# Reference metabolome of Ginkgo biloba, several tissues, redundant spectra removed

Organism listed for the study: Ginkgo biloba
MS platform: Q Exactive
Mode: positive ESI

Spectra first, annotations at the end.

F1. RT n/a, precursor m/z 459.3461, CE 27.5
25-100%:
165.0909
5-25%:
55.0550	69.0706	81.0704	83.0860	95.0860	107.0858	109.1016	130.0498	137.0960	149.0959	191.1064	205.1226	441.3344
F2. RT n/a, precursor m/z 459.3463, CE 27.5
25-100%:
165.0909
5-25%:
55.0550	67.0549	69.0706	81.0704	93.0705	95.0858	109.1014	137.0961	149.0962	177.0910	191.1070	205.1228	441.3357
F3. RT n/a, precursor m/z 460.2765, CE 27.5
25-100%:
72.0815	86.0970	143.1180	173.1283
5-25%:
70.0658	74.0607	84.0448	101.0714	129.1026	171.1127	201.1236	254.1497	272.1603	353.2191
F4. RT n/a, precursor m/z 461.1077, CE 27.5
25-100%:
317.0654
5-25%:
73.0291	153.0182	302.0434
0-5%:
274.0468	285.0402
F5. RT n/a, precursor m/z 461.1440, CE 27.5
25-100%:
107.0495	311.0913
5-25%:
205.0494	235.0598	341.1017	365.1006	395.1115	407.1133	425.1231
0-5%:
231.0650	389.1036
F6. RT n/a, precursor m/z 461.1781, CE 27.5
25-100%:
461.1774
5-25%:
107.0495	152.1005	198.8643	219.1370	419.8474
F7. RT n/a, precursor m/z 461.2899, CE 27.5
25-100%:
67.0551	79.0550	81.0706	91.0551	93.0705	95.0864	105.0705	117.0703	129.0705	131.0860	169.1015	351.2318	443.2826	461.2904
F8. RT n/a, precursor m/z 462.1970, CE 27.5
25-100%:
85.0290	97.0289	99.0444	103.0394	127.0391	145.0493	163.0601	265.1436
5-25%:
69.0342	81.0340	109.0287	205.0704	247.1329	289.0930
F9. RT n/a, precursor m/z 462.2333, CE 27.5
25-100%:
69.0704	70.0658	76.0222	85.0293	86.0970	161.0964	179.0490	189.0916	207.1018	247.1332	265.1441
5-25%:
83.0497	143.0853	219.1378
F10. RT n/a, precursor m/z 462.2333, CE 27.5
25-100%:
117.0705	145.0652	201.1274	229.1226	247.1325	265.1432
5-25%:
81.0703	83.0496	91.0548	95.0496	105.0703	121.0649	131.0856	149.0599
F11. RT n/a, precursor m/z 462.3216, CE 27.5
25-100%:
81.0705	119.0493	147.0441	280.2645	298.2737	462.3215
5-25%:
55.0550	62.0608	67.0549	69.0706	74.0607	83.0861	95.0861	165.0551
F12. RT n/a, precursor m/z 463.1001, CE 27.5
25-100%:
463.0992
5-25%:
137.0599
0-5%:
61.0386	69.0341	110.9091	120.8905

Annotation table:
F1 (459.3461): Ion formula C29H47O4+; adduct and structure open. Class: Prenol lipids.
Fragment ions: 55.0550: C4H7+ | 69.0706: C5H9+ | 81.0704: C6H9+ | 83.0860: C6H11+ | 95.0860: C7H11+ | 107.0858: C8H11+ | 109.1016: C8H13+ | 137.0960: C9H13O+ | 149.0959: C10H13O+ | 165.0909: C10H13O2+ | 191.1064: C12H15O2+ | 205.1226: C13H17O2+
F2 (459.3463): Ion formula C29H47O4+; adduct and structure open. Class: Prenol lipids.
Fragment ions: 55.0550: C4H7+ | 67.0549: C5H7+ | 69.0706: C5H9+ | 81.0704: C6H9+ | 93.0705: C7H9+ | 95.0858: C7H11+ | 109.1014: C8H13+ | 137.0961: C9H13O+ | 149.0962: C10H13O+ | 165.0909: C10H13O2+ | 177.0910: C11H13O2+ | 191.1070: C12H15O2+ | 205.1228: C13H17O2+ | 441.3357: C29H45O3+
F3 (460.2765): Ion C20H38N5O7+, likely [M+H]+ of C20H37N5O7; structure open.
Fragment ions: 70.0658: C4H8N+ | 72.0815: C4H10N+ | 74.0607: C3H8NO+ | 84.0448: C4H6NO+ | 86.0970: C5H12N+ | 101.0714: C4H9N2O+ | 129.1026: C6H13N2O+ | 143.1180: C7H15N2O+ | 171.1127: C8H15N2O2+ | 173.1283: C8H17N2O2+ | 201.1236: C9H17N2O3+ | 254.1497: C12H20N3O3+ | 272.1603: C12H22N3O4+ | 353.2191: C17H29N4O4+
F4 (461.1077): Ion C22H21O11+, likely [M+H]+ of C22H20O11; structure open. Class: Flavonoids.
Fragment ions: 73.0291: C3H5O2+ | 153.0182: C7H5O4+ | 285.0402: C15H9O6+ | 317.0654: C16H13O7+
F5 (461.1440): Ion C23H25O10+, likely [M+H]+ of C23H24O10; structure open.
Fragment ions: 107.0495: C7H7O+ | 205.0494: C11H9O4+ | 231.0650: C13H11O4+ | 235.0598: C12H11O5+ | 311.0913: C18H15O5+ | 341.1017: C19H17O6+ | 407.1133: C23H19O7+ | 425.1231: C23H21O8+
F6 (461.1781): No annotation.
F7 (461.2899): Ion formula C27H41O6+; adduct and structure open.
Fragment ions: 67.0551: C5H7+ | 79.0550: C6H7+ | 81.0706: C6H9+ | 91.0551: C7H7+ | 93.0705: C7H9+ | 95.0864: C7H11+ | 105.0705: C8H9+ | 117.0703: C9H9+ | 129.0705: C10H9+ | 131.0860: C10H11+ | 169.1015: C13H13+ | 351.2318: C24H31O2+ | 461.2904: precursor
F8 (462.1970): Ion C20H32NO11+, likely [M+NH4]+ of C20H28O11; structure open. Class: Saccharolipids.
Fragment ions: 69.0342: C4H5O+ | 81.0340: C5H5O+ | 85.0290: C4H5O2+ | 97.0289: C5H5O2+ | 99.0444: C5H7O2+ | 103.0394: C4H7O3+ | 109.0287: C6H5O2+ | 127.0391: C6H7O3+ | 145.0493: C6H9O4+ | 163.0601: C6H11O5+ | 205.0704: C8H13O6+ | 247.1329: C15H19O3+ | 265.1436: C15H21O4+ | 289.0930: C12H17O8+
Possible structures for C20H28O11 [M+NH4]+ (probability): CC(O)(CC(=O)O)CC(=O)OCC1OC(OCCc2ccc(O)cc2)C(O)C(O)C1O (in silico), p=0.19 | other, p=0.81
F9 (462.2333): Ion formula C21H36NO10+; adduct and structure open.
Fragment ions: 69.0704: C5H9+ | 83.0497: C5H7O+ | 85.0293: C4H5O2+ | 143.0853: C11H11+ | 161.0964: C11H13O+ | 179.0490: C13H7O+ | 189.0916: C12H13O2+ | 207.1018: C12H15O3+ | 219.1378: C14H19O2+ | 247.1332: C15H19O3+ | 265.1441: C15H21O4+
F10 (462.2333): Ion formula C21H36NO10+; adduct and structure open.
Fragment ions: 81.0703: C6H9+ | 83.0496: C5H7O+ | 91.0548: C7H7+ | 95.0496: C6H7O+ | 105.0703: C8H9+ | 117.0705: C9H9+ | 121.0649: C8H9O+ | 131.0856: C10H11+ | 145.0652: C10H9O+ | 149.0599: C9H9O2+ | 201.1274: C14H17O+ | 229.1226: C15H17O2+ | 247.1325: C15H19O3+ | 265.1432: C15H21O4+
F11 (462.3216): Ion formula C27H44NO5+; adduct and structure open.
Fragment ions: 55.0550: C4H7+ | 62.0608: C2H8NO+ | 67.0549: C5H7+ | 69.0706: C5H9+ | 74.0607: C3H8NO+ | 81.0705: C6H9+ | 83.0861: C6H11+ | 95.0861: C7H11+ | 119.0493: C8H7O+ | 147.0441: C9H7O2+ | 165.0551: C9H9O3+ | 280.2645: C18H34NO+ | 298.2737: C18H36NO2+ | 462.3215: precursor
F12 (463.1001): Unknown.
